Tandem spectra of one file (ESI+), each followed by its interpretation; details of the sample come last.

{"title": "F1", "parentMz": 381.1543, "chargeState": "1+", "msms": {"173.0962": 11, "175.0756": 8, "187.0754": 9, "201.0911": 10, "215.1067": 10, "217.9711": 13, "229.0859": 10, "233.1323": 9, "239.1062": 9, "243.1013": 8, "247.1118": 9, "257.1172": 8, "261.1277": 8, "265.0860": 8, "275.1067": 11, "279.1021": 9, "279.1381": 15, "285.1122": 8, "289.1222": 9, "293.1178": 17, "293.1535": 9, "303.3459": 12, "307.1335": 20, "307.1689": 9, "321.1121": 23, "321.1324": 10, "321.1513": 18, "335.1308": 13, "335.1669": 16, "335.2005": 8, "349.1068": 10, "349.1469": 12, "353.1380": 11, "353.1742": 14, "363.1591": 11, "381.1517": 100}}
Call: Not annotated. It comes off at 8.6 min.

{"title": "F2", "parentMz": 319.1541, "chargeState": "1+", "msms": {"157.1014": [5, "C12H13+"], "171.0804": [5, "C12H11O+"], "171.1167": [5, "C13H15+"], "173.0961": [5, "C12H13O+"], "185.0961": [8, "C13H13O+"], "185.1328": [6, "C14H17+"], "187.1116": [5, "C13H15O+"], "189.0911": [6, "C12H13O2+"], "199.0755": [8, "C13H11O2+"], "199.1118": [9, "C14H15O+"], "203.1066": [6, "C13H15O2+"], "213.0910": [8, "C14H13O2+"], "213.1274": [7, "C15H17O+"], "215.1069": [6, "C14H15O2+"], "217.0862": [7, "C13H13O3+"], "227.0701": 6, "227.1066": [8, "C15H15O2+ loss of C3H8O3"], "227.1432": [4, "C16H19O+ loss of C2H4O4"], "231.1019": [9, "C14H15O3+ loss of C4H8O2"], "231.1381": [6, "C15H19O2+ loss of C3H4O3"], "241.0856": 6, "241.1224": [9, "C16H17O2+ loss of C2H6O3"], "245.0811": [7, "C14H13O4+ loss of C4H10O"], "245.1176": [11, "C15H17O3+ loss of C3H6O2"], "255.1380": [6, "C17H19O2+ loss of CH2O2 + H2O"], "259.0966": [15, "C15H15O4+ loss of C3H8O"], "259.1331": [18, "C16H19O3+ loss of C2H4O2"], "273.1126": [7, "C16H17O4+ loss of C2H6O"], "273.1486": [12, "C17H21O3+ loss of CH2O2"], "287.0898": 7, "287.1270": 7, "291.1393": 6, "301.1050": 6, "301.1423": 13, "304.0479": 7, "319.1537": [100, "C18H23O5+ precursor"]}}
Call: The ion is C18H23O5+. (p = 0.99). It comes off at 8.7 min.

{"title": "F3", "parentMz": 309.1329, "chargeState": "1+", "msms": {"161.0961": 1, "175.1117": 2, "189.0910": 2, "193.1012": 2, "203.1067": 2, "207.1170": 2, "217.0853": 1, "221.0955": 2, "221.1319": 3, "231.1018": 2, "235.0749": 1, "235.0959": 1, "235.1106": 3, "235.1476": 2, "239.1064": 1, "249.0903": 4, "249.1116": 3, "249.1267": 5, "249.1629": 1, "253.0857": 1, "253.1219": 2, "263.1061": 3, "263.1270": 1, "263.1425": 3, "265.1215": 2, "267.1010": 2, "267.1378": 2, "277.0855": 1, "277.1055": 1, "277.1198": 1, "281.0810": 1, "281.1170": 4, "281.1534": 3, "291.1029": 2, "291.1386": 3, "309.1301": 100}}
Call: No confident match or formula. It comes off at 8.5 min.

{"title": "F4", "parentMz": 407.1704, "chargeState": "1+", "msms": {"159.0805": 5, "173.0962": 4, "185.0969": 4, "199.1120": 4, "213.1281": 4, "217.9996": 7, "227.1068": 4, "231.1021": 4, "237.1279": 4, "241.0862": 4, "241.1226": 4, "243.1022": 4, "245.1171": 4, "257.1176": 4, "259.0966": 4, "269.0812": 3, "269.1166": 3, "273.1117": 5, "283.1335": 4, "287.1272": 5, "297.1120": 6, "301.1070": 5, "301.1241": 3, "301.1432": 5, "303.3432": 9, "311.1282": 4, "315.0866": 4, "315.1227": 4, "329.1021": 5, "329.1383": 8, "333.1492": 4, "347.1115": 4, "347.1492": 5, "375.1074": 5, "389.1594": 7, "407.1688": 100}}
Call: No confident match or formula. It comes off at 8.7 min.

{"title": "F5", "parentMz": 445.1856, "chargeState": "1+", "msms": {"161.0964": [4, "C11H13O+"], "163.0754": [4, "C10H11O2+"], "199.1118": [4, "C14H15O+"], "201.0910": [4, "C13H13O2+"], "223.1120": [4, "C16H15O+"], "225.0913": [4, "C15H13O2+"], "225.1274": [4, "C16H17O+"], "251.1073": [5, "C17H15O2+"], "279.1014": [4, "C18H15O3+"], "279.1380": [5, "C19H19O2+"], "283.0973": [4, "C17H15O4+"], "283.1326": 5, "293.1174": [5, "C19H17O3+"], "297.1126": [4, "C18H17O4+"], "307.0960": 4, "307.1329": [5, "C20H19O3+"], "311.1273": 5, "321.1488": [4, "C21H21O3+"], "325.1419": 7, "339.1230": [6, "C20H19O5+"], "339.1591": [6, "C21H23O4+"], "353.1387": [6, "C21H21O5+ loss of C3H8O3"], "353.1752": [4, "C22H25O4+ loss of C2H4O4"], "367.1549": [8, "C22H23O5+ loss of C2H6O3"], "371.1493": [5, "C21H23O6+ loss of C3H6O2"], "381.1333": [4, "C22H21O6+ loss of C2H8O2"], "385.1289": [6, "C21H21O7+ loss of C3H8O"], "385.1655": [6, "C22H25O6+ loss of C2H4O2"], "399.1437": [4, "C22H23O7+ loss of C2H6O"], "399.1803": [5, "C23H27O6+ loss of CH2O2"], "413.1240": 7, "413.1628": 5, "427.1404": 4, "427.1760": [6, "C24H27O7+ loss of H2O"], "427.2123": 7, "445.1847": [100, "C24H29O8+ precursor"]}}
Call: The ion is C24H29O8+. (p = 0.98). It comes off at 8.7 min.

{"title": "F6", "parentMz": 317.0658, "chargeState": "1+", "msms": {"173.0963": 1, "183.0809": 1, "183.1172": 1, "185.0962": 1, "187.1120": 1, "197.0959": 1, "197.1329": 1, "201.0910": 1, "201.1279": 1, "211.1113": 1, "215.1071": 1, "225.0912": 1, "225.1274": 1, "229.0863": 1, "229.1225": 1, "230.1856": 1, "239.1062": 1, "243.1016": 1, "243.1382": 1, "253.1227": 1, "257.0807": 2, "257.1168": 2, "257.1530": 1, "271.0966": 1, "271.1331": 1, "271.1695": 1, "275.1276": 1, "285.1111": 1, "289.1414": 1, "299.1270": 1, "299.1642": 1, "302.0421": [46, "C15H10O7+•"], "303.3347": 1, "317.0657": [100, "C16H13O7+ precursor"]}}
Call: The ion is C16H13O7+. (p = 0.94). It comes off at 8.5 min.

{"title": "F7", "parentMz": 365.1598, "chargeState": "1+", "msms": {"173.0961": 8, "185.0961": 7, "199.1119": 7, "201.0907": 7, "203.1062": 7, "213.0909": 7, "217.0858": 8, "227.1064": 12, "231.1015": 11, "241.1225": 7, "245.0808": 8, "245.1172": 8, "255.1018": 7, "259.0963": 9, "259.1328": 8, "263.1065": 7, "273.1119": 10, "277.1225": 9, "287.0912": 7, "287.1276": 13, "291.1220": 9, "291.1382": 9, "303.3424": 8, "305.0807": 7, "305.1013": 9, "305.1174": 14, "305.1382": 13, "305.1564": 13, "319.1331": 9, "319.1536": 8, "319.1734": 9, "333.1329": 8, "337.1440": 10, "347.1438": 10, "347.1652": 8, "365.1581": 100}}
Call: Not annotated. It comes off at 8.5 min.

{"title": "F8", "parentMz": 317.0659, "chargeState": "1+", "msms": {"157.1011": 1, "169.1015": 1, "173.0963": 1, "183.0812": 1, "183.1169": 1, "187.1119": 1, "197.0963": 2, "197.1325": 1, "199.1117": 1, "201.0912": 1, "211.0757": 1, "211.1119": 1, "215.1069": 1, "225.0915": 1, "225.1274": 1, "229.0863": 1, "229.1226": 2, "239.1068": 1, "243.1018": 2, "243.1384": 2, "253.1227": 1, "257.0811": 2, "257.1169": 4, "257.1532": 2, "271.0966": 1, "271.1330": 2, "271.1695": 2, "285.0754": 1, "285.1109": 1, "289.1056": 1, "289.1433": 1, "299.0911": 1, "299.1273": 2, "299.1647": 1, "302.0424": [47, "C15H10O7+•"], "317.0660": [100, "C16H13O7+ precursor"]}}
Call: The ion is C16H13O7+. (p = 0.99). It comes off at 8.7 min.

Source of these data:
Listed for the study as a whole: Synechococcus, environmental samples
Instrument: Orbitrap QExactive HF
Preparation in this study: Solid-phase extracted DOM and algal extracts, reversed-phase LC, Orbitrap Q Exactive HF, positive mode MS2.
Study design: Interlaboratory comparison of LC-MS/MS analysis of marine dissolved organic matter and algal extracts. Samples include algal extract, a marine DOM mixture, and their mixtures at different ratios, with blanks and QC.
Material: mixture of algal extract and marine DOM
Data set: DOM Interlab-LCMS 2021 - lab15
MassIVE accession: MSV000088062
